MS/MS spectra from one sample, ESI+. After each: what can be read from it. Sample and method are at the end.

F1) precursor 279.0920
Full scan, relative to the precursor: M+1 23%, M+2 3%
201.0439	100	C12H10OP+ (*P(=O)(c1ccccc1)c1ccccc1)
279.0892	95	C18H16OP+ (precursor)
171.0338	20
129.0643	18
82.9804	12
183.0401	10
240.8936	10
141.0664	9
200.9660	8
209.9377	8
154.0750	7
202.9105	7
128.0556	7
170.0433	7
114.1026	7
202.0432	7
202.0502	7
133.0200	6
213.8864	6
108.9061	6
113.0021	5
110.9786	5
C18H15OP, seen as [M+H]+; assigned to Triphenylphosphine oxide, O=P(c1ccccc1)(c1ccccc1)c1ccccc1. Likely class: Benzene and substituted derivatives. It comes off at 6.4 min. Energy setting: 15.
Ranked candidates for C18H15OP [M+H]+: Triphenylphosphine oxide, O=P(c1ccccc1)(c1ccccc1)c1ccccc1 (100%); something else (0%)

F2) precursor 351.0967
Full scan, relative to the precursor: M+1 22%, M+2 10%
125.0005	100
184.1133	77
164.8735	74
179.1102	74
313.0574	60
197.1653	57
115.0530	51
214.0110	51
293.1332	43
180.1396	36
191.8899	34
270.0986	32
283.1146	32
Not annotated. It comes off at 11.9 min. Energy setting: 15.

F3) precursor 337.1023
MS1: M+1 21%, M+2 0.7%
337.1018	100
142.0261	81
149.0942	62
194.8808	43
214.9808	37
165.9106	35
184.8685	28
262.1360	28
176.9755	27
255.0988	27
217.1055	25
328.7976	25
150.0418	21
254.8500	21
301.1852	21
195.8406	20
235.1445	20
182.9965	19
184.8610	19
Not annotated. It comes off at 11.1 min. Energy setting: 15.

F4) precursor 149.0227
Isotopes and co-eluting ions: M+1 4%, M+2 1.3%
65.0388	100	C5H5+
149.0232	100	C8H5O3+ (precursor)
109.0772	65
121.0282	36	C7H5O2+
108.8510	27
The ion is C8H5O3+. It comes off at 12.0 min. Energy setting: 15.

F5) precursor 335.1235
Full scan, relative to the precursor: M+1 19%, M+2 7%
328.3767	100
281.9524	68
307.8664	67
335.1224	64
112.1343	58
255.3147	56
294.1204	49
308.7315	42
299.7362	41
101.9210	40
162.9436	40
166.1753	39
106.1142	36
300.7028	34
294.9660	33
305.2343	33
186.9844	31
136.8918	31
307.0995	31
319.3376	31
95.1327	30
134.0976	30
No confident match or formula. It comes off at 11.8 min. Energy setting: 15.

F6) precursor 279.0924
201.0462	100	C12H10OP+ (*P(=O)(c1ccccc1)c1ccccc1)
279.0921	72	C18H16OP+ (precursor)
241.0646	38
154.0759	20
202.0495	15
174.0560	13
213.0355	10
173.0508	10
129.0687	9
225.0358	8
171.0353	8
173.0688	8
108.0106	7
183.0345	7
145.0206	7
183.0887	7
233.0706	7
201.1149	6
128.0632	6
139.0885	6
81.0707	6
142.0742	5
C18H15OP, seen as [M+H]+; assigned to Triphenylphosphine oxide, O=P(c1ccccc1)(c1ccccc1)c1ccccc1. Likely class: Benzene and substituted derivatives. It comes off at 11.8 min. Energy setting: 15.
Ranked candidates for C18H15OP [M+H]+: Triphenylphosphine oxide, O=P(c1ccccc1)(c1ccccc1)c1ccccc1 (100%); something else (0%)

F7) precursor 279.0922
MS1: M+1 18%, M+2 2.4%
201.0455	100	C12H10OP+ (*P(=O)(c1ccccc1)c1ccccc1)
279.0961	20
173.0534	15
279.0901	13	C18H16OP+ (precursor)
122.9984	11	C6H4OP+
172.0387	9
154.0791	8
129.0667	8
183.0404	7
115.0095	7
208.1161	7
99.9595	6
193.8511	6
56.9653	6
133.9009	6
178.9478	6
213.8946	6
204.8704	5
212.8900	5
C18H15OP, seen as [M+H]+; assigned to Triphenylphosphine oxide, O=P(c1ccccc1)(c1ccccc1)c1ccccc1. Likely class: Benzene and substituted derivatives. It comes off at 5.3 min. Energy setting: 15.
Ranked candidates for C18H15OP [M+H]+: Triphenylphosphine oxide, O=P(c1ccccc1)(c1ccccc1)c1ccccc1 (93%); something else (7%)

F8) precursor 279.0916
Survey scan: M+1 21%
201.0449	100	C12H10OP+ (*P(=O)(c1ccccc1)c1ccccc1)
279.0946	50	C18H16OP+ (precursor)
173.0508	34
261.0155	27
184.0313	19
183.0309	17
202.0491	16
241.0695	13
171.0323	10
184.0371	9
213.0325	9
116.9677	8
153.0674	7
145.0180	7
193.1036	7
177.1268	6
77.0365	5
99.8712	5
203.0537	5
170.0719	4
183.0362	4
179.0796	4
C18H15OP, seen as [M+H]+; assigned to Triphenylphosphine oxide, O=P(c1ccccc1)(c1ccccc1)c1ccccc1. Likely class: Benzene and substituted derivatives. It comes off at 11.6 min. Energy setting: 15.
Ranked candidates for C18H15OP [M+H]+: Triphenylphosphine oxide, O=P(c1ccccc1)(c1ccccc1)c1ccccc1 (95%); something else (5%)

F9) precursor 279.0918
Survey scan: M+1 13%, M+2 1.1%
279.0919	100	C18H16OP+ (precursor)
201.0473	61	C12H10OP+ (*P(=O)(c1ccccc1)c1ccccc1)
183.0339	21
201.8949	10
153.0686	9
171.0364	9
195.8894	7
195.9108	7
174.0538	6
203.0536	5
202.0495	5
173.0493	5
199.0249	5
210.8791	5
173.0542	5
134.0958	4
122.9988	4	C6H4OP+
129.0705	4
159.0326	4
131.9870	3
227.9768	3
129.0631	3
C18H15OP, seen as [M+H]+; assigned to Triphenylphosphine oxide, O=P(c1ccccc1)(c1ccccc1)c1ccccc1. Likely class: Benzene and substituted derivatives. It comes off at 6.6 min. Energy setting: 15.
Ranked candidates for C18H15OP [M+H]+: Triphenylphosphine oxide, O=P(c1ccccc1)(c1ccccc1)c1ccccc1 (95%); something else (5%)

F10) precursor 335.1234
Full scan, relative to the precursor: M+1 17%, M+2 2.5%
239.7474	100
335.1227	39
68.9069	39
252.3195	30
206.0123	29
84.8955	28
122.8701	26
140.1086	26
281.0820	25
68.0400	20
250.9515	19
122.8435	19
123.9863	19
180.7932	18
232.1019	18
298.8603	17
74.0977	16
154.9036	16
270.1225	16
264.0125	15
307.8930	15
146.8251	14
No confident match or formula. It comes off at 11.9 min. Energy setting: 15.

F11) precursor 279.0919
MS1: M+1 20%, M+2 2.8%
201.0453	100	C12H10OP+ (*P(=O)(c1ccccc1)c1ccccc1)
279.0915	65	C18H16OP+ (precursor)
202.0488	23
183.0344	18
198.0525	15
149.9333	15
219.2099	10
96.0078	9
171.0334	9
184.0374	8
173.0462	7
173.0520	7
183.0426	6
181.8645	6
172.8622	6
207.1472	6
145.0180	6
72.9374	5
97.9646	4
C18H15OP, seen as [M+H]+; assigned to Triphenylphosphine oxide, O=P(c1ccccc1)(c1ccccc1)c1ccccc1. Likely class: Benzene and substituted derivatives. It comes off at 10.8 min. Energy setting: 15.
Ranked candidates for C18H15OP [M+H]+: Triphenylphosphine oxide, O=P(c1ccccc1)(c1ccccc1)c1ccccc1 (100%); something else (0%)

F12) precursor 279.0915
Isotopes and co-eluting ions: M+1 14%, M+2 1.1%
279.0920	100	C18H16OP+ (precursor)
201.0450	83	C12H10OP+ (*P(=O)(c1ccccc1)c1ccccc1)
221.1159	24
202.0517	23
154.0759	15
170.0861	15
171.8662	14
173.0509	12
171.0319	11
179.0822	10
184.0403	9
134.9431	9
133.0199	8
176.9628	7
199.0297	6	C12H8OP+
205.1121	6
89.0423	5
202.0707	5
255.0786	5
190.9318	5
142.0722	4
C18H15OP, seen as [M+H]+; assigned to Triphenylphosphine oxide, O=P(c1ccccc1)(c1ccccc1)c1ccccc1. Likely class: Benzene and substituted derivatives. It comes off at 10.4 min. Energy setting: 15.
Ranked candidates for C18H15OP [M+H]+: Triphenylphosphine oxide, O=P(c1ccccc1)(c1ccccc1)c1ccccc1 (95%); something else (5%)

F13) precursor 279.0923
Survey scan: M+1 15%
201.0453	100	C12H10OP+ (*P(=O)(c1ccccc1)c1ccccc1)
279.0922	95	C18H16OP+ (precursor)
183.0365	34
202.0533	20
200.8529	18
202.0457	16
211.7592	13
154.0774	13
118.9189	12
197.9082	11
165.9396	9
152.9615	8
170.0261	8
184.0371	7
77.0379	7
128.0616	7
152.9050	6
188.8687	6
132.9053	6
156.8682	6
173.1740	6
129.0683	5
C18H15OP, seen as [M+H]+; assigned to Triphenylphosphine oxide, O=P(c1ccccc1)(c1ccccc1)c1ccccc1. Likely class: Benzene and substituted derivatives. It comes off at 5.6 min. Energy setting: 15.
Ranked candidates for C18H15OP [M+H]+: Triphenylphosphine oxide, O=P(c1ccccc1)(c1ccccc1)c1ccccc1 (95%); something else (5%)

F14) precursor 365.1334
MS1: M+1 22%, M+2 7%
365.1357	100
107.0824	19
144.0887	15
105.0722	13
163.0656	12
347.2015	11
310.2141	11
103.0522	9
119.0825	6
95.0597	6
Not annotated. It comes off at 11.9 min. Energy setting: 15.

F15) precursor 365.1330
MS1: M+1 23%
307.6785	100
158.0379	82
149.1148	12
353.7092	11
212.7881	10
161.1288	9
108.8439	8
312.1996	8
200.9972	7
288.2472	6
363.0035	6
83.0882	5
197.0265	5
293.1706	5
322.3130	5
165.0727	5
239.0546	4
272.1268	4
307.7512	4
No annotation. It comes off at 11.8 min. Energy setting: 15.

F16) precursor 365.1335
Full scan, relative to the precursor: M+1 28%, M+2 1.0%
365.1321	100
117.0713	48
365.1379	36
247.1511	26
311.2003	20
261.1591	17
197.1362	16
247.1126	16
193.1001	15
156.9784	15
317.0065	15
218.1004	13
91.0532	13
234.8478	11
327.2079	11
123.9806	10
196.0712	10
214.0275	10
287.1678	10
Unassigned. It comes off at 11.8 min. Energy setting: 15.

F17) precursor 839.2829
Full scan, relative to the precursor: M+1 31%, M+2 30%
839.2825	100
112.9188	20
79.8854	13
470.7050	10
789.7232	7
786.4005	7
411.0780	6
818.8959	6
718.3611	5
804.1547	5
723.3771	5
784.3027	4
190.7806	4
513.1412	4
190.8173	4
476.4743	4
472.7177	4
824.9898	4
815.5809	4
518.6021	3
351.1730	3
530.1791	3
Unknown. It comes off at 11.1 min. Energy setting: 15.

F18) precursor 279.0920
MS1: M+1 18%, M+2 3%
201.0444	100	C12H10OP+ (*P(=O)(c1ccccc1)c1ccccc1)
173.0488	36
279.0887	30
279.0957	26
128.0590	12
150.9128	10
183.0304	9
128.0928	6
170.0267	6
199.0311	6	C12H8OP+
163.1015	5
174.0585	5
140.9641	5
202.0489	5
190.9229	5
89.0571	4
191.2116	4
232.8701	4
C18H15OP, seen as [M+H]+; assigned to Triphenylphosphine oxide, O=P(c1ccccc1)(c1ccccc1)c1ccccc1. Likely class: Benzene and substituted derivatives. It comes off at 6.8 min. Energy setting: 15.
Ranked candidates for C18H15OP [M+H]+: Triphenylphosphine oxide, O=P(c1ccccc1)(c1ccccc1)c1ccccc1 (95%); something else (5%)

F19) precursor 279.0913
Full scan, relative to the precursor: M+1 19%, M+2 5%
201.0443	100	C12H10OP+ (*P(=O)(c1ccccc1)c1ccccc1)
279.0928	46	C18H16OP+ (precursor)
173.0502	18
133.0175	15
153.0696	15
183.0321	12
135.9715	12
95.0048	10
160.0462	9
130.0744	8
108.0490	7
171.0310	6
200.0558	6
133.0246	6
129.0703	5
223.1508	5
171.8637	4
202.0431	4
C18H15OP, seen as [M+H]+; assigned to Triphenylphosphine oxide, O=P(c1ccccc1)(c1ccccc1)c1ccccc1. Likely class: Benzene and substituted derivatives. It comes off at 11.0 min. Energy setting: 15.
Ranked candidates for C18H15OP [M+H]+: Triphenylphosphine oxide, O=P(c1ccccc1)(c1ccccc1)c1ccccc1 (100%); something else (0%)

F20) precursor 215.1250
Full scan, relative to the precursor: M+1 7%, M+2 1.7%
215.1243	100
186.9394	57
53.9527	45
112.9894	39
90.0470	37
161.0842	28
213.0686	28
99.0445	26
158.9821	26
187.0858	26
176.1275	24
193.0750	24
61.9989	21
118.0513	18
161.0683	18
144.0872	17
Unknown. It comes off at 6.5 min. Energy setting: 15.

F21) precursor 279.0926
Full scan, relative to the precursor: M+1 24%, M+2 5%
201.0467	100	C12H10OP+ (*P(=O)(c1ccccc1)c1ccccc1)
279.0904	80	C18H16OP+ (precursor)
183.0379	12
253.1228	11
213.0388	11
212.1098	9
171.0334	8
172.8610	8
173.0502	8
122.9988	7	C6H4OP+
154.0746	6
128.0631	6
241.0558	5
165.0671	5
109.1010	5
183.0182	4
241.0116	4
C18H15OP, seen as [M+H]+; assigned to Triphenylphosphine oxide, O=P(c1ccccc1)(c1ccccc1)c1ccccc1. Likely class: Benzene and substituted derivatives. It comes off at 11.6 min. Energy setting: 15.
Ranked candidates for C18H15OP [M+H]+: Triphenylphosphine oxide, O=P(c1ccccc1)(c1ccccc1)c1ccccc1 (98%); something else (2%)

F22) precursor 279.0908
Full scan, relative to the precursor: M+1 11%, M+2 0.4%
201.0460	100	C12H10OP+ (*P(=O)(c1ccccc1)c1ccccc1)
279.0905	83	C18H16OP+ (precursor)
95.0046	16
202.0483	15
173.0508	14
107.0440	13
171.8622	12
172.0363	8
213.0376	8
222.0889	8
183.0310	8
90.0879	7
171.0339	6
179.1088	6
170.0262	6
94.0629	5
123.0016	5
195.0888	5
154.0776	5
238.1229	5
134.0250	5
217.8725	5
C18H15OP, seen as [M+H]+; assigned to Triphenylphosphine oxide, O=P(c1ccccc1)(c1ccccc1)c1ccccc1. Likely class: Benzene and substituted derivatives. It comes off at 11.3 min. Energy setting: 15.
Ranked candidates for C18H15OP [M+H]+: Triphenylphosphine oxide, O=P(c1ccccc1)(c1ccccc1)c1ccccc1 (95%); something else (5%)

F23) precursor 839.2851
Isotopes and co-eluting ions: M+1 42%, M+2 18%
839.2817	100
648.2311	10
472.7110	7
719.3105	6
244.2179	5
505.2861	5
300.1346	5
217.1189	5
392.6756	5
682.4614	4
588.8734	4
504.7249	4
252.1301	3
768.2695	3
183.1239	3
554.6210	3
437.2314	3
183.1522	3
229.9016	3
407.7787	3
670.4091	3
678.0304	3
No annotation. It comes off at 11.3 min. Energy setting: 15.

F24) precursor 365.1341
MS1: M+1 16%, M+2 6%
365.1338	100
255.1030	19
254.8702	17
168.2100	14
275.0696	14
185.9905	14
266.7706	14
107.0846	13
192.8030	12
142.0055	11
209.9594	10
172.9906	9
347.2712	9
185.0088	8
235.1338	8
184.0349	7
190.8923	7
Not annotated. It comes off at 11.6 min. Energy setting: 15.

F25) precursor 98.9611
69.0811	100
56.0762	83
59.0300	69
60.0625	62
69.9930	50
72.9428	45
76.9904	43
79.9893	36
Not annotated. It comes off at 11.4 min. Energy setting: 15.

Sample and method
Acquired on: Waters SYNAPT G2-S
